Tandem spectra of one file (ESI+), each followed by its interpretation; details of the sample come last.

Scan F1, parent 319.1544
75.0448/100 C3H7O2+
105.0706/17 C8H9+
119.0859/19 C9H11+
121.1016/18 C9H13+
133.1014/18 C10H13+
135.0808/21 C9H11O+
145.1017/17 C11H13+
157.1014/24 C12H13+
161.0964/18 C11H13O+
171.1172/29 C13H15+
173.0963/17 C12H13O+
175.0758/18 C11H11O2+
175.1118/17 C12H15O+
185.0962/28 C13H13O+
185.1333/18 C14H17+
199.1122/43 C14H15O+
213.1276/28 C15H17O+
217.0870/17 C13H13O3+
217.1223/28 C14H17O2+
227.0716/20
227.1074/34 C15H15O2+ (loss of C3H8O3)
231.1383/24 C15H19O2+ (loss of C3H4O3)
241.1224/37 C16H17O2+ (loss of C2H6O3)
245.0814/26 C14H13O4+ (loss of C4H10O)
245.1177/25 C15H17O3+ (loss of C3H6O2)
245.1535/18 C16H21O2+ (loss of C2H2O3)
259.0956/26
259.1337/57 C16H19O3+ (loss of C2H4O2)
259.1672/21
269.1181/20 C17H17O3+ (loss of CH6O2)
273.1490/23 C17H21O3+ (loss of CH2O2)
287.0919/93
287.1281/38 C17H19O4+ (loss of CH4O)
301.1442/32 C18H21O4+ (loss of H2O)
301.1801/33
319.1541/96 C18H23O5+ precursor
ID: Ion formula C18H23O5+; adduct and structure open. (p = 1.00). Retention 282 s.

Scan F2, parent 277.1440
95.0862/15 C7H11+
105.0704/19 C8H9+
107.0862/15 C8H11+
119.0860/16 C9H11+
131.0861/14 C10H11+
133.1015/23 C10H13+
143.0856/18 C11H11+
145.1022/17 C11H13+
147.0807/19 C10H11O+
157.1016/30 C12H13+
159.0811/15 C11H11O+
159.1174/20 C12H15+
161.0964/30 C11H13O+
171.1171/30 C13H15+
173.0962/19 C12H13O+
175.0755/24 C11H11O2+
175.1121/29 C12H15O+
185.0960/27 C13H13O+ (loss of C3H8O3)
185.1333/14 C14H17+ (loss of C2H4O4)
189.0912/41 C12H13O2+ (loss of C4H8O2)
189.1272/27
199.1121/33 C14H15O+ (loss of C2H6O3)
203.0702/18 C12H11O3+ (loss of C4H10O)
203.1071/63 C13H15O2+ (loss of C3H6O2)
217.0512/21
217.0868/60 C13H13O3+ (loss of C3H8O)
217.1226/99 C14H17O2+ (loss of C2H4O2)
217.1567/18
227.1076/15 C15H15O2+ (loss of CH6O2)
231.1381/24 C15H19O2+ (loss of CH2O2)
245.0809/18
245.1178/42 C15H17O3+ (loss of CH4O)
259.0973/72
259.1332/31 C16H19O3+ (loss of H2O)
259.1693/23
277.1439/100 C16H21O4+ precursor
ID: Ion formula C16H21O4+; adduct and structure open. (p = 1.00). Retention 289 s.

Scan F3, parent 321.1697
95.0861/20 C7H11+
107.0860/17 C8H11+
109.1018/19 C8H13+
119.0861/21 C9H11+
133.1017/17 C10H13+
145.1016/25 C11H13+
157.1015/23 C12H13+
159.0807/16 C11H11O+
159.1172/17 C12H15+
173.0964/24 C12H13O+
173.1332/21 C13H17+
187.0760/21 C12H11O2+
187.1127/26 C13H15O+
197.1325/27 C15H17+
201.0919/37 C13H13O2+
201.1283/33 C14H17O+
215.1074/29 C14H15O2+
215.1437/24 C15H19O+
225.1276/18 C16H17O+ (loss of C2H8O4)
229.0870/18
229.1228/31 C15H17O2+ (loss of C3H8O3)
233.1176/21 C14H17O3+ (loss of C4H8O2)
243.1016/22 C15H15O3+ (loss of C3H10O2)
243.1381/37 C16H19O2+ (loss of C2H6O3)
247.0961/32
247.1341/19 C15H19O3+ (loss of C3H6O2)
257.1552/23 C17H21O2+ (loss of CH2O2 + H2O)
261.1126/32 C15H17O4+ (loss of C3H8O)
261.1486/37 C16H21O3+ (loss of C2H4O2)
275.1645/20 C17H23O3+ (loss of CH2O2)
285.1494/20 C18H21O3+ (loss of 2 H2O)
289.1080/16
289.1439/41 C17H21O4+ (loss of CH4O)
303.1597/49 C18H23O4+ (loss of H2O)
303.1957/20
321.1699/100 C18H25O5+ precursor
ID: Ion C18H25O5+, likely [M+H]+ of C18H24O5; structure open. (p = 0.85). Retention 278 s.

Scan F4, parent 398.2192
107.0859/27 C8H11+
119.0858/29 C9H11+
121.1016/26 C9H13+
133.1014/42 C10H13+
145.1011/28 C11H13+
157.1017/27 C12H13+
175.1120/39 C12H15O+
187.1116/28 C13H15O+
203.1069/35 C13H15O2+
215.1073/26 C14H15O2+
225.1276/34
229.1229/49
233.1169/34
243.1016/29
243.1388/50
247.1331/29 C15H19O3+
257.1172/30
257.1534/29 C17H21O2+
261.1133/28
261.1481/29
271.1334/56 C17H19O3+
275.1289/32
285.1495/47 C18H21O3+
289.1442/48 C17H21O4+
299.1285/40 C18H19O4+ (loss of C2H13NO3)
303.1233/30 C17H19O5+ (loss of C3H13NO2)
303.1597/73 C18H23O4+ (loss of C2H9NO3)
321.1703/42 C18H25O5+ (loss of C2H7NO2)
331.1544/84 C19H23O5+ (loss of CH9NO2)
335.1855/42 C19H27O5+ (loss of CH5NO2)
345.1703/31 C20H25O5+ (loss of 2 H2O + NH3)
349.1284/43
349.1652/100 C19H25O6+ (loss of CH7NO)
363.1811/69 C20H27O6+ (loss of H2O + NH3)
381.1511/28
381.1929/41 C20H29O7+ (loss of NH3)
ID: Ion C20H32NO7+, likely [M+NH4]+ of C20H28O7; structure open. (p = 0.96). Retention 287 s.

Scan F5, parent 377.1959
107.0864/22 C8H11+
119.0859/29 C9H11+
127.0759/52 C7H11O2+
131.0858/24 C10H11+
133.1011/25 C10H13+
149.0962/32 C10H13O+
159.0810/21 C11H11O+
161.0964/36 C11H13O+
183.1170/21 C14H15+
191.1069/100 C12H15O2+
201.1274/23 C14H17O+
211.1118/23 C15H15O+
225.1280/24 C16H17O+
229.1231/30 C15H17O2+
239.1082/22
239.1450/20 C17H19O+
243.1016/22 C15H15O3+
243.1380/22 C16H19O2+
253.1230/22
257.1169/20
257.1547/22 C17H21O2+
271.1347/25 C17H19O3+
271.1686/25
281.1549/24 C19H21O2+ (loss of C2H8O4)
285.1133/23
285.1497/25 C18H21O3+ (loss of C3H8O3)
299.1286/24 C18H19O4+ (loss of C3H10O2)
299.1651/41 C19H23O3+ (loss of C2H6O3)
313.1441/22 C19H21O4+ (loss of C2H8O2)
317.1394/26 C18H21O5+ (loss of C3H8O)
317.1704/27
327.1598/29 C20H23O4+ (loss of CH6O2)
345.1331/21
345.1697/41 C20H25O5+ (loss of CH4O)
359.1859/37 C21H27O5+ (loss of H2O)
377.1966/63 C21H29O6+ precursor
ID: Ion C21H29O6+, likely [M+H]+ of C21H28O6; structure open. (p = 0.76). Retention 287 s.

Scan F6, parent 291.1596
81.0705/17 C6H9+
95.0857/17 C7H11+
109.0652/18 C7H9O+
131.0858/18 C10H11+
133.1015/15 C10H13+
135.0809/18 C9H11O+
143.0852/18 C11H11+
145.1012/20 C11H13+
147.0807/19 C10H11O+
151.0756/19 C9H11O2+
157.1011/31 C12H13+
159.1171/18 C12H15+
161.0957/20
171.1173/34 C13H15+
175.0756/18 C11H11O2+
175.1119/21 C12H15O+
185.0958/25
185.1326/23 C14H17+
189.0912/25 C12H13O2+
189.1277/33 C13H17O+
199.0757/15
199.1121/31 C14H15O+ (loss of C3H8O3)
203.1073/38 C13H15O2+ (loss of C4H8O2)
203.1440/25 C14H19O+ (loss of C3H4O3)
213.0909/21 C14H13O2+ (loss of C3H10O2)
213.1279/37 C15H17O+ (loss of C2H6O3)
217.0867/30 C13H13O3+ (loss of C4H10O)
217.1221/35 C14H17O2+ (loss of C3H6O2)
231.1019/69 C14H15O3+ (loss of C3H8O)
231.1380/58 C15H19O2+ (loss of C2H4O2)
245.1539/26 C16H21O2+ (loss of CH2O2)
259.0974/41
259.1334/55 C16H19O3+ (loss of CH4O)
273.1490/41 C17H21O3+ (loss of H2O)
273.1856/24
291.1589/100 C17H23O4+ precursor
ID: Ion formula C17H23O4+; adduct and structure open. (p = 1.00). Retention 295 s.

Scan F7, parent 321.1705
81.0706/12 C6H9+
95.0863/12 C7H11+
107.0860/16 C8H11+
109.0653/12 C7H9O+
119.0857/15 C9H11+
121.1015/18 C9H13+
135.0805/14 C9H11O+
145.1015/13 C11H13+
157.1014/13 C12H13+
159.0808/14 C11H11O+
159.1172/15 C12H15+
171.1382/100 C10H19O2+
173.0962/17 C12H13O+
173.1331/17 C13H17+
183.1170/12 C14H15+
187.1117/24 C13H15O+
201.0913/16 C13H13O2+
201.1278/23 C14H17O+
215.1072/19 C14H15O2+
215.1425/14
219.1381/12 C14H19O2+
229.0865/18
229.1224/28 C15H17O2+ (loss of C3H8O3)
243.1019/17 C15H15O3+ (loss of C3H10O2)
243.1382/24 C16H19O2+ (loss of C2H6O3)
247.0957/15
247.1329/13 C15H19O3+ (loss of C3H6O2)
261.1120/18 C15H17O4+ (loss of C3H8O)
261.1494/28 C16H21O3+ (loss of C2H4O2)
271.1335/13 C17H19O3+ (loss of CH6O2)
275.1646/12 C17H23O3+ (loss of CH2O2)
289.1079/24
289.1441/32 C17H21O4+ (loss of CH4O)
303.1586/18
303.1959/19
321.1695/44 C18H25O5+ precursor
ID: Ion formula C18H25O5+; adduct and structure open. (p = 0.99). Retention 294 s.

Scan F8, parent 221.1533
79.0550/20 C6H7+
81.0706/10 C6H9+
83.0499/10 C5H7O+
91.0548/14 C7H7+
93.0705/10 C7H9+
95.0862/8 C7H11+
97.0654/6 C6H9O+
105.0704/51 C8H9+
107.0861/16 C8H11+
109.0653/6 C7H9O+
109.1015/6 C8H13+
119.0860/38 C9H11+
121.1016/15 C9H13+
123.0811/6 C8H11O+ (loss of C6H10O)
125.0964/22 C8H13O+ (loss of C6H8O)
131.0857/6 C10H11+ (loss of C4H10O2)
133.0652/19 C9H9O+ (loss of C5H12O)
133.1015/40 C10H13+ (loss of C4H8O2)
135.0804/7 C9H11O+ (loss of C5H10O)
137.0963/24 C9H13O+ (loss of C5H8O)
143.0858/16 C11H11+ (loss of C3H10O2)
145.1015/8 C11H13+ (loss of C3H8O2)
147.0806/22 C10H11O+ (loss of C4H10O)
147.1170/100 C11H15+ (loss of C3H6O2)
156.0938/7
159.1174/6 C12H15+ (loss of C2H6O2)
161.0963/45 C11H13O+ (loss of C3H8O)
161.1327/29 C12H17+ (loss of C2H4O2)
171.1170/10 C13H15+ (loss of CH6O2)
175.1117/7 C12H15O+ (loss of C2H6O)
175.1484/9 C13H19+ (loss of CH2O2)
189.0913/11
189.1276/28 C13H17O+ (loss of CH4O)
203.1076/8
203.1435/26 C14H19O+ (loss of H2O)
221.1535/38 C14H21O2+ precursor
ID: Ion formula C14H21O2+; adduct and structure open. (p = 1.00). Retention 291 s.

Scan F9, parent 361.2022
81.0705/28 C6H9+
93.0703/35 C7H9+
95.0862/26 C7H11+
107.0859/38 C8H11+
109.1021/27 C8H13+
119.0860/31 C9H11+
121.1018/26 C9H13+
123.0805/32 C8H11O+
133.1015/31 C10H13+
135.0807/30 C9H11O+
145.1014/30 C11H13+
161.0961/28 C11H13O+
173.0968/25 C12H13O+
175.1122/31 C12H15O+
185.0967/29 C13H13O+
199.1137/31
213.1273/40 C15H17O+
227.1076/44 C15H15O2+
241.1228/53 C16H17O2+
255.1392/45 C17H19O2+
255.1740/32
269.1178/41
269.1539/27 C18H21O2+ (loss of C3H8O3)
283.1341/49 C18H19O3+ (loss of C3H10O2)
283.1696/43 C19H23O2+ (loss of C2H6O3)
287.1288/27 C17H19O4+ (loss of C4H10O)
301.1445/64 C18H21O4+ (loss of C3H8O)
301.1807/45 C19H25O3+ (loss of C2H4O2)
311.1286/26
311.1650/26 C20H23O3+ (loss of CH6O2)
315.1595/27 C19H23O4+ (loss of C2H6O)
329.1388/60
329.1759/55 C20H25O4+ (loss of CH4O)
343.1539/33
343.1912/61 C21H27O4+ (loss of H2O)
361.2016/100 C21H29O5+ precursor
ID: Ion formula C21H29O5+; adduct and structure open. (p = 1.00). Retention 290 s.

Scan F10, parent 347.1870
107.0862/19 C8H11+
133.1014/16 C10H13+
135.0808/19 C9H11O+
145.1017/17 C11H13+
157.1015/16 C12H13+
169.1017/17 C13H13+
171.1169/19 C13H15+
173.0969/18 C12H13O+
175.0757/18 C11H11O2+
185.0963/17 C13H13O+
187.1123/16 C13H15O+
189.0909/16 C12H13O2+
199.1121/24 C14H15O+
213.0918/17 C14H13O2+
213.1278/20 C15H17O+
227.1072/31 C15H15O2+
227.1431/18 C16H19O+
241.1224/24 C16H17O2+
241.1582/20
255.1019/24
255.1388/22 C17H19O2+ (loss of C3H8O3)
259.1327/16 C16H19O3+ (loss of C4H8O2)
269.1224/23
269.1529/35
273.1133/15 C16H17O4+ (loss of C4H10O)
273.1500/18 C17H21O3+ (loss of C3H6O2)
283.1703/19 C19H23O2+ (loss of CH2O2 + H2O)
287.1287/35 C17H19O4+ (loss of C3H8O)
287.1649/37 C18H23O3+ (loss of C2H4O2)
297.1493/20 C19H21O3+ (loss of CH6O2)
301.1805/32 C19H25O3+ (loss of CH2O2)
315.1238/21
315.1599/34 C19H23O4+ (loss of CH4O)
315.1964/26
329.1753/52 C20H25O4+ (loss of H2O)
347.1854/100 C20H27O5+ precursor
ID: Ion formula C20H27O5+; adduct and structure open. (p = 1.00). Retention 283 s.

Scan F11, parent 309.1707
95.0862/18 C7H11+
107.0860/24 C8H11+
119.0861/15 C9H11+
123.0807/14 C8H11O+
133.1015/14 C10H13+
135.0806/37 C9H11O+
145.1014/14 C11H13+
147.0807/15 C10H11O+
147.1171/18 C11H15+
149.0964/14 C10H13O+
157.1015/18 C12H13+
161.0963/22 C11H13O+
171.1169/18 C13H15+
175.0757/39 C11H11O2+
175.1120/29 C12H15O+
177.0911/17 C11H13O2+
189.0910/27 C12H13O2+
189.1277/27 C13H17O+
193.0863/22 C11H13O3+
199.1116/16 C14H15O+
203.1067/34 C13H15O2+
217.0879/19
217.1226/49 C14H17O2+ (loss of C3H8O3)
218.0531/16
221.1170/26 C13H17O3+ (loss of C4H8O2)
231.1382/41 C15H19O2+ (loss of C2H6O3)
235.0967/14 C13H15O4+ (loss of C4H10O)
235.1328/32 C14H19O3+ (loss of C3H6O2)
245.1171/16 C15H17O3+ (loss of C2H8O2)
249.1119/32 C14H17O4+ (loss of C3H8O)
249.1492/30 C15H21O3+ (loss of C2H4O2)
259.1337/23 C16H19O3+ (loss of CH6O2)
277.1085/23
277.1443/100 C16H21O4+ (loss of CH4O)
291.1602/19 C17H23O4+ (loss of H2O)
309.1706/70 C17H25O5+ precursor
ID: Ion formula C17H25O5+; adduct and structure open. (p = 0.99). Retention 288 s.

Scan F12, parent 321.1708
95.0498/25 C6H7O+
105.0706/28 C8H9+
107.0860/29 C8H11+
109.1018/25 C8H13+
119.0860/30 C9H11+
121.1017/33 C9H13+
133.1013/28 C10H13+
135.0808/31 C9H11O+
145.1017/32 C11H13+
157.1014/26 C12H13+
159.0803/35 C11H11O+
159.1171/40 C12H15+
173.0964/57 C12H13O+
173.1326/31 C13H17+
175.1121/26 C12H15O+
183.1169/27 C14H15+
187.1119/52 C13H15O+
201.0908/52
201.1279/49 C14H17O+
215.1076/33 C14H15O2+
215.1428/36
229.0869/41
229.1227/69 C15H17O2+ (loss of C3H8O3)
243.1023/47 C15H15O3+ (loss of C3H10O2)
243.1386/66 C16H19O2+ (loss of C2H6O3)
247.0969/32 C14H15O4+ (loss of C4H10O)
247.1323/35
261.1129/79 C15H17O4+ (loss of C3H8O)
261.1490/56 C16H21O3+ (loss of C2H4O2)
271.1337/35 C17H19O3+ (loss of CH6O2)
275.1645/31 C17H23O3+ (loss of CH2O2)
289.1071/36
289.1436/71 C17H21O4+ (loss of CH4O)
303.1599/50 C18H23O4+ (loss of H2O)
303.1963/39
321.1697/100 C18H25O5+ precursor
ID: Ion formula C18H25O5+; adduct and structure open. (p = 0.99). Retention 288 s.

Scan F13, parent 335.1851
93.0703/25 C7H9+
95.0861/26 C7H11+
107.0860/34 C8H11+
109.1014/26 C8H13+
119.0855/31 C9H11+
121.1015/26 C9H13+
123.0808/31 C8H11O+
133.1012/28 C10H13+
135.0806/30 C9H11O+
145.1012/31 C11H13+
149.0958/24 C10H13O+
159.1168/28 C12H15+
173.0963/33 C12H13O+
173.1330/24 C13H17+
187.1117/33 C13H15O+
201.0914/32 C13H13O2+
201.1279/29 C14H17O+
215.1071/44 C14H15O2+
215.1427/33
229.1228/29 C15H17O2+
233.1177/28 C14H17O3+
243.1018/31
243.1386/35 C16H19O2+ (loss of C3H8O3)
257.1171/32 C16H17O3+ (loss of C3H10O2)
257.1536/48 C17H21O2+ (loss of C2H6O3)
261.1116/24
271.2050/25
275.1286/40 C16H19O4+ (loss of C3H8O)
275.1649/43 C17H23O3+ (loss of C2H4O2)
285.1496/25 C18H21O3+ (loss of CH6O2)
289.1800/30 C18H25O3+ (loss of CH2O2)
303.1234/40
303.1598/74 C18H23O4+ (loss of CH4O)
317.1750/44 C19H25O4+ (loss of H2O)
317.2120/68
335.1852/100 C19H27O5+ precursor
ID: Ion formula C19H27O5+; adduct and structure open. (p = 1.00). Retention 291 s.

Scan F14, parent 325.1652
81.0705/34 C6H9+
93.0704/36 C7H9+
95.0861/44 C7H11+
107.0860/53 C8H11+
109.1017/37 C8H13+
119.0859/57 C9H11+
121.1015/47 C9H13+
133.1014/44 C10H13+
135.0806/37 C9H11O+
145.1017/50 C11H13+
149.0962/57 C10H13O+
159.1169/75 C12H15+
163.0756/38 C10H11O2+
163.1120/32 C11H15O+
173.0964/60 C12H13O+
173.1330/37 C13H17+
177.0914/48 C11H13O2+
179.1070/36 C11H15O2+
187.1120/80 C13H15O+
191.1069/51 C12H15O2+
201.1279/39 C14H17O+
205.0862/55 C12H13O3+
205.1225/79 C13H17O2+
215.1068/51 C14H15O2+
219.1030/35 C13H15O3+
219.1383/52 C14H19O2+
229.1229/42 C15H17O2+ (loss of C2H8O4)
233.0817/44
233.1174/100 C14H17O3+ (loss of C3H8O3)
247.1335/68 C15H19O3+ (loss of C2H6O3)
251.1271/39
261.1116/45
265.1437/58 C15H21O4+ (loss of C2H4O2)
275.1294/51 C16H19O4+ (loss of CH6O2)
289.1816/42
293.1401/59 C16H21O5+ (loss of CH4O)
ID: Ion C17H25O6+, likely [M+H]+ of C17H24O6; structure open. (p = 0.90). Retention 276 s.

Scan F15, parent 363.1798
95.0862/26 C7H11+
107.0860/25 C8H11+
119.0861/33 C9H11+
123.0807/25 C8H11O+
135.0804/31 C9H11O+
157.1018/27 C12H13+
159.1171/31 C12H15+
173.0965/31 C12H13O+
177.0914/23 C11H13O2+
179.0712/45 C10H11O3+
197.1319/26
211.1128/28 C15H15O+
215.1065/28 C14H15O2+
225.1278/41 C16H17O+
229.1231/44 C15H17O2+
243.1012/29
243.1379/41 C16H19O2+
257.1176/31 C16H17O3+
257.1537/35 C17H21O2+
267.1389/29 C18H19O2+ (loss of C2H8O4)
271.0976/30
271.1333/46 C17H19O3+ (loss of C3H8O3)
285.1129/34 C17H17O4+ (loss of C3H10O2)
285.1492/54 C18H21O3+ (loss of C2H6O3)
289.1440/26 C17H21O4+ (loss of C3H6O2)
299.1297/25 C18H19O4+ (loss of C2H8O2)
303.1233/25 C17H19O5+ (loss of C3H8O)
303.1599/60 C18H23O4+ (loss of C2H4O2)
313.1442/28 C19H21O4+ (loss of CH6O2)
313.1805/24
317.1750/24 C19H25O4+ (loss of CH2O2)
331.1187/26
331.1547/60 C19H23O5+ (loss of CH4O)
345.1700/58 C20H25O5+ (loss of H2O)
345.2069/26
363.1796/100 C20H27O6+ precursor
ID: Ion formula C20H27O6+; adduct and structure open. (p = 1.00). Retention 287 s.

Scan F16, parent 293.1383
81.0708/8 C6H9+
95.0862/8 C7H11+
107.0862/9 C8H11+
109.0654/8 C7H9O+
119.0861/9 C9H11+
121.1016/8 C9H13+
135.0809/8 C9H11O+
145.1014/14 C11H13+
149.0961/8 C10H13O+
159.0809/12 C11H11O+
159.1173/16 C12H15+
163.1119/8 C11H15O+
173.0963/20 C12H13O+
173.1324/9 C13H17+
175.1118/8 C12H15O+
187.1121/19 C13H15O+
191.0706/8 C11H11O3+
191.1068/12 C12H15O2+
201.0911/13 C13H13O2+ (loss of C3H8O3)
201.1277/12 C14H17O+ (loss of C2H4O4)
205.0861/26 C12H13O3+ (loss of C4H8O2)
205.1224/11 C13H17O2+ (loss of C3H4O3)
215.1072/22 C14H15O2+ (loss of C2H6O3)
215.1429/14 C15H19O+ (loss of CH2O4)
219.1024/18 C13H15O3+ (loss of C3H6O2)
219.1376/19
229.1221/8 C15H17O2+ (loss of CH2O2 + H2O)
233.1175/100 C14H17O3+ (loss of C2H4O2)
233.1522/17
247.1334/17 C15H19O3+ (loss of CH2O2)
247.1698/9
261.1128/26 C15H17O4+ (loss of CH4O)
261.1482/14
275.1288/8 C16H19O4+ (loss of H2O)
275.1646/16
293.1390/21 C16H21O5+ precursor
ID: Ion formula C16H21O5+; adduct and structure open. (p = 1.00). Retention 292 s.

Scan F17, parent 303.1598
95.0861/12 C7H11+
107.0863/13 C8H11+
119.0862/12 C9H11+
121.1018/14 C9H13+
133.1013/13 C10H13+
149.0957/14 C10H13O+
157.1013/13 C12H13+
159.0804/15 C11H11O+
159.1170/13 C12H15+
169.1018/12 C13H13+
173.0964/16 C12H13O+
183.1170/18 C14H15+
187.0752/15 C12H11O2+
187.1114/20
197.0967/14 C14H13O+
197.1331/12 C15H17+
199.1123/12 C14H15O+
201.0911/17 C13H13O2+
201.1279/20 C14H17O+
211.1122/16 C15H15O+ (loss of C3H8O3)
215.1073/15 C14H15O2+ (loss of C4H8O2)
215.1436/13 C15H19O+ (loss of C3H4O3)
225.0913/13 C15H13O2+ (loss of C3H10O2)
225.1279/16 C16H17O+ (loss of C2H6O3)
229.0861/21 C14H13O3+ (loss of C4H10O)
229.1217/21
243.1017/23 C15H15O3+ (loss of C3H8O)
243.1382/45 C16H19O2+ (loss of C2H4O2)
257.1541/22 C17H21O2+ (loss of CH2O2)
271.0971/20
271.1326/18
285.1126/14
285.1494/31 C18H21O3+ (loss of H2O)
285.1852/14
289.1071/14
303.1595/100 C18H23O4+ precursor
ID: Ion formula C18H23O4+; adduct and structure open. (p = 0.99). Retention 290 s.

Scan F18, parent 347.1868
81.0705/15 C6H9+
95.0863/15 C7H11+
107.0859/20 C8H11+
119.0859/20 C9H11+
121.1017/15 C9H13+
135.0808/17 C9H11O+
145.1014/17 C11H13+
149.0966/16 C10H13O+
157.1018/17 C12H13+
161.0966/15 C11H13O+
171.1173/15 C13H15+
173.0959/17 C12H13O+
177.0915/14 C11H13O2+
185.0970/17 C13H13O+
199.1119/19 C14H15O+
213.1278/19 C15H17O+
227.1077/27 C15H15O2+
227.1432/15 C16H19O+
241.1225/21 C16H17O2+
241.1590/15 C17H21O+
245.1175/15 C15H17O3+
255.1024/20
255.1386/19 C17H19O2+ (loss of C3H8O3)
269.1190/19 C17H17O3+ (loss of C3H10O2)
269.1543/26 C18H21O2+ (loss of C2H6O3)
273.1147/16
273.1476/18
283.1700/17 C19H23O2+ (loss of CH2O2 + H2O)
287.1287/31 C17H19O4+ (loss of C3H8O)
287.1649/33 C18H23O3+ (loss of C2H4O2)
297.1487/16 C19H21O3+ (loss of CH6O2)
301.1800/25 C19H25O3+ (loss of CH2O2)
315.1235/26
315.1601/39 C19H23O4+ (loss of CH4O)
329.1752/41 C20H25O4+ (loss of H2O)
347.1855/100 C20H27O5+ precursor
ID: Ion formula C20H27O5+; adduct and structure open. (p = 1.00). Retention 288 s.

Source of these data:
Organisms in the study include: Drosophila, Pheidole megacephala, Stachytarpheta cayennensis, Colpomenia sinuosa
Acquired on: Q Exactive
Extract: methanol (100%)
Latitude and longitude as deposited: 21.63 N, 158.05 W
Method: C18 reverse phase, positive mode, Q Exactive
Material: seawater dissolved organic matter
Dataset: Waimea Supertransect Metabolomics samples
